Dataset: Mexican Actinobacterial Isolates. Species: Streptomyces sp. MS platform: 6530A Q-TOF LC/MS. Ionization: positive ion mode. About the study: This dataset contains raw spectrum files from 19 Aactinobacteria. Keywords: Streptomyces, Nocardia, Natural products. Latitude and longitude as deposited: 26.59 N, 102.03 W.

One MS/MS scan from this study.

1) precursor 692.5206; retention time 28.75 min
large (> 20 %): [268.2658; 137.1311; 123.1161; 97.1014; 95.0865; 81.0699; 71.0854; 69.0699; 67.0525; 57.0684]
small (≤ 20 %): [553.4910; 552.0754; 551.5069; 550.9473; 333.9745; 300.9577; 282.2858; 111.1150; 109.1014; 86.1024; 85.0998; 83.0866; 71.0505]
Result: Level 3: C37H74NO8P | [M+H]+ | PE 32:0 or isomer.
Fragment ions: m/z 551.5069 C35H67O4+ (C2H8NO4P lost); m/z 137.1311 C10H17+; m/z 123.1161 C9H15+; m/z 111.1150 C8H15+; m/z 109.1014 C8H13+; m/z 97.1014 C7H13+; m/z 95.0865 C7H11+; m/z 85.0998 C6H13+; m/z 83.0866 C6H11+; m/z 81.0699 C6H9+; m/z 71.0854 C5H11+
